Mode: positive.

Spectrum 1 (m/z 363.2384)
81.070 20 C6H9+
89.060 22 C4H9O2+
97.101 25 C7H13+
99.044 23 C5H7O2+
107.086 22 C8H11+
117.055 45 C5H9O3+
125.096 39 C8H13O+
169.123 100 C10H17O2+
257.155 20
285.149 20
299.165 43
317.176 29
327.160 36
345.171 49
ID: The ion is C18H35O7+. This ion alone may not settle the call. Confidence 0.96. It comes off at 364 s.

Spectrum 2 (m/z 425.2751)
81.070 10 C6H9+
83.086 7 C6H11+
89.060 32 C4H9O2+
97.101 23 C7H13+
99.044 11 C5H7O2+
107.086 12 C8H11+
119.086 7 C9H11+
125.096 43 C8H13O+
133.086 16
143.107 7 C8H15O2+
169.123 100 C10H17O2+
187.133 14 C10H19O3+
231.160 10 C12H23O4+
407.223 7
ID: C20H41O9+; most likely C20H40O9 as [M+H]+. No structure assigned. Class: Fatty Acyls. Confidence 0.97. It comes off at 372 s.

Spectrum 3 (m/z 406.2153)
91.054 10 C7H7+
93.070 5 C7H9+
95.086 3
113.015 6 C6H6Cl+
119.086 15 C9H11+
127.031 4 C7H8Cl+
136.112 6 C9H14N+
155.062 3
188.144 5 C13H18N+
216.139 8 C14H18NO+
234.150 3 C14H20NO2+
306.126 4 C17H21ClNO2+
388.205 79 C23H31ClNO2+ loss of H2O
406.215 100 C23H33ClNO3+ (precursor)
ID: C23H33ClNO3+; most likely C23H32ClNO3 as [M+H]+. No structure assigned. Confidence 0.91. It comes off at 337 s.
Ranked candidates for C23H32ClNO3 [M+H]+: halichlorine, CC1C=CC(O)C=C(Cl)CCOC(=O)C2=CCC3CCCC4(CCCC14)N3C2 0.19; other 0.81

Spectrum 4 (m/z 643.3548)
87.044 5 C4H7O2+
89.060 10 C4H9O2+
97.101 4 C7H13+
99.044 4
103.039 13 C4H7O3+
103.075 4 C5H11O2+
125.096 5 C8H13O+
133.086 7
197.117 3
215.128 100 C11H19O4+
259.155 14 C13H23O5+
303.181 8 C15H27O6+
ID: The ion is C29H55O15+. This ion alone may not settle the call. Confidence 0.94. It comes off at 417 s.

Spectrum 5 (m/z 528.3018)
89.060 19 C4H9O2+
99.044 6 C5H7O2+
104.107 6
117.055 37 C5H9O3+
125.096 7 C8H13O+
133.086 11
183.102 10 C10H15O3+
189.113 6 C9H17O4+
201.112 51 C10H17O4+
215.128 41 C11H19O4+
245.176 5 C13H25O4+
259.154 7 C13H23O5+
273.134 100 C13H21O6+
283.176 6 C12H27O7+
ID: C23H46NO12+; most likely C23H42O12 as [M+NH4]+. No structure assigned. Class: Carboxylic acids and derivatives. Confidence 0.97. It comes off at 412 s.

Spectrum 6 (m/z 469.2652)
89.060 16 C4H9O2+
97.065 5 C6H9O+
125.060 10 C7H9O2+
133.086 9
141.091 5 C8H13O2+
143.071 11 C7H11O3+
169.086 25 C9H13O3+
187.097 100 C9H15O4+
231.123 17 C11H19O5+
275.150 12 C13H23O6+
319.176 4 C15H27O7+
ID: C21H41O11+; most likely C21H40O11 as [M+H]+. No structure assigned. Confidence 0.91. It comes off at 326 s.

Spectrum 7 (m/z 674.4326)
89.060 23 C4H9O2+
97.101 4
125.096 5 C8H13O+
133.086 16
177.113 5 C8H17O4+
215.128 100 C11H19O4+
259.155 21 C13H23O5+
303.181 17 C15H27O6+
347.207 8 C17H31O7+
391.235 3
611.364 6 C29H55O13+ loss of C2H9NO
674.435 13 C31H64NO14+ (precursor)
ID: C31H64NO14+; most likely C31H60O14 as [M+NH4]+. No structure assigned. Confidence 0.94. It comes off at 409 s.

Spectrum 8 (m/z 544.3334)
89.060 35 C4H9O2+
97.101 14 C7H13+
125.096 23 C8H13O+
133.086 21
189.112 20 C9H17O4+
199.133 16 C11H19O3+
201.112 19 C10H17O4+
215.128 100 C11H19O4+
227.128 23 C12H19O4+
245.139 73 C12H21O5+
259.154 19 C13H23O5+
271.154 26 C14H23O5+
289.165 91 C14H25O6+
303.181 14
ID: C24H50NO12+; most likely C24H46O12 as [M+NH4]+. No structure assigned. Confidence 0.99. It comes off at 363 s.
Ranked candidates for C24H46O12 [M+NH4]+: O=C(CCCCCCCC(=O)OCC(O)CO)OCCOCCOCCOCCOCCOCCO (in silico) 0.12; other 0.88

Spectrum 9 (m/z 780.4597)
87.044 14 C4H7O2+
89.060 82 C4H9O2+
101.060 6 C5H9O2+
111.044 16 C6H7O2+
129.055 6 C6H9O3+
133.086 45
155.071 47 C8H11O3+
173.081 100 C8H13O4+
177.112 13 C8H17O4+
187.097 11 C9H15O4+
199.096 5 C10H15O4+
217.107 18 C10H17O5+
261.134 21 C12H21O6+
305.160 10 C14H25O7+
ID: C34H70NO18+; most likely C34H66O18 as [M+NH4]+. No structure assigned. Confidence 0.91. It comes off at 349 s.

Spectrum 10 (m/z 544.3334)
87.044 23 C4H7O2+
89.060 75 C4H9O2+
97.101 34 C7H13+
103.039 44 C4H7O3+
103.076 28 C5H11O2+
125.096 67 C8H13O+
133.086 48
143.107 26 C8H15O2+
169.123 100 C10H17O2+
177.113 16 C8H17O4+
187.133 20 C10H19O3+
231.160 18 C12H23O4+
245.138 19 C12H21O5+
509.297 17 C24H45O11+ loss of H2O + NH3
ID: C24H50NO12+; most likely C24H46O12 as [M+NH4]+. No structure assigned. Confidence 0.99. It comes off at 392 s.

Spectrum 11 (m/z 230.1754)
107.086 4 C8H11+
109.101 7 C8H13+
111.081 6 C7H11O+
119.086 7 C9H11+
121.101 26 C9H13+
135.117 5 C10H15+ loss of C2H9NO3
137.096 37 C9H13O+ loss of C3H11NO2
149.133 21 C11H17+ loss of CH7NO3
153.128 4 C10H17O+ loss of C2H7NO2
159.117 4
177.128 37 C12H17O+ loss of 2 H2O + NH3
195.138 100 C12H19O2+ loss of H2O + NH3
213.149 12 C12H21O3+ loss of NH3
ID: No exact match. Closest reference: 2-((1S)-1-Hydroxypentyl)-4-methoxy-2,3-dihydropyran-6-one, CCCCC(O)C1CC(OC)=CC(=O)O1 ([M+NH4]+ 232.1543), shifted by -1.9793 (+CH2 -O). That gives C12H20O3 ([M+NH4]+). The scaffold is a hypothesis. It comes off at 409 s.

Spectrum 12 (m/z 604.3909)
83.086 31 C6H11+
87.044 14 C4H7O2+
89.060 70 C4H9O2+
99.044 13 C5H7O2+
109.101 6 C8H13+
111.081 22 C7H11O+
129.091 16 C7H13O2+
133.086 46
155.107 100 C9H15O2+
173.118 11 C9H17O3+
177.112 10 C8H17O4+
217.144 15 C11H21O4+
261.170 12 C13H25O5+
569.354 9 C27H53O12+ loss of H2O + NH3
ID: C27H58NO13+; most likely C27H54O13 as [M+NH4]+. No structure assigned. Confidence 0.98. It comes off at 363 s.

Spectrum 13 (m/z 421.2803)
81.070 16 C6H9+
89.060 25 C4H9O2+
93.070 20 C7H9+
95.086 14 C7H11+
97.065 11 C6H9O+
99.044 12 C5H7O2+
107.086 9 C8H11+
121.101 22 C9H13+
133.086 10
139.112 24 C9H15O+
183.138 100 C11H19O2+
201.149 10 C11H21O3+
357.167 9
403.171 12
ID: The ion is C21H41O8+. This ion alone may not settle the call. Confidence 0.95. It comes off at 411 s.

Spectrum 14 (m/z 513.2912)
81.070 6 C6H9+
89.060 24 C4H9O2+
95.049 4
95.086 4
97.065 8 C6H9O+
125.060 12 C7H9O2+
133.086 13
141.092 5 C8H13O2+
143.071 12 C7H11O3+
169.086 31 C9H13O3+
187.097 100 C9H15O4+
231.123 19 C11H19O5+
275.150 15 C13H23O6+
319.176 5 C15H27O7+
ID: C23H45O12+; most likely C23H44O12 as [M+H]+. No structure assigned. Confidence 0.95. It comes off at 336 s.
Ranked candidates for C23H44O12 [M+H]+: O=C(CCCCCC(=O)OCCOCCOCCOCCO)OCCOCCOCCOCCO (in silico) 0.14; O=C(CCCCCC(=O)OCCOCCOCCOCCOCCO)OCCOCCOCCO (in silico) 0.04; other 0.82

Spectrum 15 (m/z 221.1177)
119.086 18 C9H11+
133.101 21
137.060 14 C8H9O2+ loss of C5H8O
137.096 17 C9H13O+ loss of C4H4O2
147.081 13 C10H11O+ loss of C3H6O2
147.117 13 C11H15+ loss of C2H2O3
161.096 44 C11H13O+ loss of C2H4O2
163.076 21 C10H11O2+ loss of C3H6O
163.112 20 C11H15O+ loss of C2H2O2
175.112 31 C12H15O+ loss of CH2O2
179.107 32 C11H15O2+ loss of C2H2O
193.123 30 C12H17O2+ loss of CO
203.106 29
221.117 100 C13H17O3+ (precursor)
ID: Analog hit: Eremofortin B | CC(C)=C1CC2(C)C(=CC1=O)C1OC1C(O)C2C | [M+H]+ | delta -28.0313 | -C2H4. So [M+H]+ of C13H16O3. The formula is firmer than the structure. It comes off at 369 s.

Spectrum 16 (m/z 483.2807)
83.086 8 C6H11+
89.060 10 C4H9O2+
99.044 4
111.081 5 C7H11O+
133.086 5
183.102 8 C10H15O3+
201.112 100 C10H17O4+
245.139 16 C12H21O5+
289.165 11 C14H25O6+
333.191 4
ID: C22H43O11+; most likely C22H42O11 as [M+H]+. No structure assigned. Confidence 0.95. It comes off at 360 s.

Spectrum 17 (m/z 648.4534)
87.044 25 C4H7O2+
89.060 100 C4H9O2+
107.070 5 C4H11O3+
111.117 16 C8H15+
131.071 9 C6H11O3+
133.086 60
151.098 4 C6H15O4+
155.107 8 C9H15O2+
175.097 6 C8H15O4+
177.113 19 C8H17O4+
184.074 5
195.122 4
215.129 9 C11H19O4+
631.427 6 C30H63O13+ loss of NH3
ID: C30H66NO13+; most likely C30H62O13 as [M+NH4]+. No structure assigned. Confidence 0.74. It comes off at 405 s.
Ranked candidates for C30H62O13 [M+NH4]+: CC(CO)OCC(C)OCC(C)OCC(C)OCC(C)OCC(C)OCCOCCOCCOCCOCCOCCO (in silico) 0.10; CCCCCCOCCOCCOCCOCCOCCOCCOCCOCCOCCOCCOCCOCCO 0.03; other 0.87

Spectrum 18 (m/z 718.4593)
89.060 28 C4H9O2+
97.101 4 C7H13+
99.044 4
125.096 5 C8H13O+
133.086 19
177.113 7 C8H17O4+
215.128 100 C11H19O4+
216.132 4
219.175 4 C15H23O+
259.155 20 C13H23O5+
303.181 19 C15H27O6+
347.207 7 C17H31O7+
655.391 4
718.462 13 C33H68NO15+ (precursor)
ID: C33H68NO15+; most likely C33H64O15 as [M+NH4]+. No structure assigned. Confidence 0.92. It comes off at 414 s.

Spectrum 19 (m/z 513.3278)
79.055 7 C6H7+
81.070 10 C6H9+
83.086 7 C6H11+
87.044 8 C4H7O2+
89.060 52 C4H9O2+
97.101 25 C7H13+
99.044 12 C5H7O2+
107.086 14 C8H11+
125.096 37 C8H13O+
133.086 28
169.123 100 C10H17O2+
187.133 17 C10H19O3+
231.159 12 C12H23O4+
275.187 8
ID: C24H49O11+; most likely C24H48O11 as [M+H]+. No structure assigned. Class: Fatty Acyls. Confidence 0.97. It comes off at 385 s.

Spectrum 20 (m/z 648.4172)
83.086 32 C6H11+
87.044 15 C4H7O2+
89.060 76 C4H9O2+
99.044 12 C5H7O2+
109.101 7 C8H13+
111.081 25 C7H11O+
129.091 19 C7H13O2+
133.086 49
155.107 100 C9H15O2+
173.118 13 C9H17O3+
177.113 12 C8H17O4+
217.144 15 C11H21O4+
261.171 10 C13H25O5+
613.381 8 C29H57O13+ loss of H2O + NH3
ID: C29H62NO14+; most likely C29H58O14 as [M+NH4]+. No structure assigned. Confidence 0.98. It comes off at 368 s.

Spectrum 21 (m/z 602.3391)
83.086 5 C6H11+
87.044 5 C4H7O2+
89.060 8 C4H9O2+
103.039 12 C4H7O3+
103.076 4
111.081 3
133.086 5
183.102 4 C10H15O3+
201.112 100 C10H17O4+
245.139 15 C12H21O5+
289.165 8 C14H25O6+
333.192 4 C16H29O7+
521.296 3
ID: C26H52NO14+; most likely C26H48O14 as [M+NH4]+. No structure assigned. Confidence 0.96. It comes off at 378 s.
Ranked candidates for C26H48O14 [M+NH4]+: O=C(O)CCCCCCC(=O)OCCOCCOCCOCCOCCOCCOCCOCCOCC(=O)O (in silico) 0.16; other 0.84

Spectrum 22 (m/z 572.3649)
83.086 4 C6H11+
89.060 14 C4H9O2+
133.086 11
177.112 4
183.102 5 C10H15O3+
201.112 100 C10H17O4+
245.139 22 C12H21O5+
289.165 21 C14H25O6+
333.191 10
377.217 4
421.244 3
509.297 14 C24H45O11+ loss of C2H9NO
572.367 12 C26H54NO12+ (precursor)
ID: C26H54NO12+; most likely C26H50O12 as [M+NH4]+. No structure assigned. Confidence 0.93. It comes off at 365 s.

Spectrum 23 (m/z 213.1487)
83.086 12
93.070 11 C7H9+
107.086 18 C8H11+
109.101 29 C8H13+
111.081 21 C7H11O+
119.086 17 C9H11+ loss of C3H10O3
121.101 62 C9H13+ loss of C3H8O3
135.117 13 C10H15+ loss of C2H6O3
137.096 100 C9H13O+ loss of C3H8O2
139.075 9 C8H11O2+ loss of C4H10O
149.133 47 C11H17+ loss of CH2O2 + H2O
153.128 9 C10H17O+ loss of C2H4O2
177.128 47 C12H17O+ loss of 2 H2O
195.138 59 C12H19O2+ loss of H2O
ID: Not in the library, but it fragments like Loliolide (CC1(C)CC(O)CC2(C)OC(=O)C=C12) offset by +16.0313 = +CH4. So [M+H]+ of C12H20O3. The formula is firmer than the structure. It comes off at 404 s.

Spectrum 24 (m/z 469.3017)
79.055 9 C6H7+
81.070 12 C6H9+
83.086 8 C6H11+
89.060 49 C4H9O2+
97.101 26 C7H13+
99.044 14 C5H7O2+
107.086 14 C8H11+
125.096 43 C8H13O+
133.086 24
169.123 100 C10H17O2+
187.133 14 C10H19O3+
215.128 9 C11H19O4+
231.160 14 C12H23O4+
275.187 10 C14H27O5+
ID: C22H45O10+; most likely C22H44O10 as [M+H]+. No structure assigned. Confidence 0.96. It comes off at 379 s.

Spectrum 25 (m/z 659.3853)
83.086 8 C6H11+
89.060 23 C4H9O2+
99.044 4 C5H7O2+
111.081 5 C7H11O+
133.086 13
183.102 9 C10H15O3+
201.112 100 C10H17O4+
227.128 3
245.139 20 C12H21O5+
289.165 14 C14H25O6+
333.191 5 C16H29O7+
ID: The ion is C30H59O15+. Confidence 0.94. It comes off at 383 s.

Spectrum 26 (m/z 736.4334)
83.049 5 C5H7O+
87.044 12 C4H7O2+
89.060 79 C4H9O2+
101.060 5 C5H9O2+
111.044 16 C6H7O2+
129.055 7 C6H9O3+
133.086 44
155.071 52 C8H11O3+
173.081 100 C8H13O4+
177.113 14 C8H17O4+
187.097 7 C9H15O4+
217.108 18 C10H17O5+
261.134 21 C12H21O6+
305.160 9 C14H25O7+
ID: C32H66NO17+; most likely C32H62O17 as [M+NH4]+. No structure assigned. Confidence 0.98. It comes off at 343 s.

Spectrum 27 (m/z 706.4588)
83.086 7 C6H11+
87.044 15 C4H7O2+
89.060 75 C4H9O2+
97.101 26 C7H13+
99.044 7 C5H7O2+
107.086 9 C8H11+
125.096 45 C8H13O+
133.086 49
143.107 11 C8H15O2+
169.123 100 C10H17O2+
177.113 14 C8H17O4+
187.133 14 C10H19O3+
231.159 14 C12H23O4+
275.186 10 C14H27O5+
ID: C32H68NO15+; most likely C32H64O15 as [M+NH4]+. No structure assigned. Confidence 0.95. It comes off at 403 s.

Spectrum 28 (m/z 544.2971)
87.044 7 C4H7O2+
89.060 10 C4H9O2+
103.039 13 C4H7O3+
103.076 4 C5H11O2+
125.060 4 C7H9O2+
133.086 6
143.071 7 C7H11O3+
169.086 11 C9H13O3+
187.097 100 C9H15O4+
231.123 12 C11H19O5+
275.149 9 C13H23O6+
319.176 5 C15H27O7+
451.255 4 C21H39O10+ loss of C2H7NO3
463.256 5 C22H39O10+ loss of CH7NO3
ID: C23H46NO13+; most likely C23H42O13 as [M+NH4]+. No structure assigned. Confidence 0.97. It comes off at 341 s.

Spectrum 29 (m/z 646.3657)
83.086 5 C6H11+
87.044 6 C4H7O2+
89.060 12 C4H9O2+
103.039 15 C4H7O3+
103.076 4
133.086 9
183.102 5 C10H15O3+
201.112 100 C10H17O4+
245.139 15 C12H21O5+
289.165 10 C14H25O6+
333.192 4 C16H29O7+
565.323 3
ID: C28H56NO15+; most likely C28H52O15 as [M+NH4]+. No structure assigned. Confidence 0.99. It comes off at 384 s.
Ranked candidates for C28H52O15 [M+NH4]+: O=C(O)CCCCCCC(=O)OCCOCCOCCOCCOCCOCCOCCOCCOCCOCC(=O)O (in silico) 0.17; other 0.83

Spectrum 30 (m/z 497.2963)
89.060 10 C4H9O2+
97.101 7 C7H13+
125.096 7 C8H13O+
133.086 5
197.117 3
215.128 100 C11H19O4+
259.155 13 C13H23O5+
303.181 9 C15H27O6+
ID: C23H45O11+; most likely C23H44O11 as [M+H]+. No structure assigned. Confidence 0.86. It comes off at 394 s.
Ranked candidates for C23H44O11 [M+H]+: O=C(CCCCCCCC(=O)OCCOCCOCCOCCO)OCCOCCOCCO (in silico) 0.08; O=C(O)CCCCCCCC(=O)OCCOCCOCCOCCOCCOCCOCCO (in silico) 0.05; other 0.87

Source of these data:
Source given for the study: environmental samples
Mass spectrometer: Q Exactive
Sample: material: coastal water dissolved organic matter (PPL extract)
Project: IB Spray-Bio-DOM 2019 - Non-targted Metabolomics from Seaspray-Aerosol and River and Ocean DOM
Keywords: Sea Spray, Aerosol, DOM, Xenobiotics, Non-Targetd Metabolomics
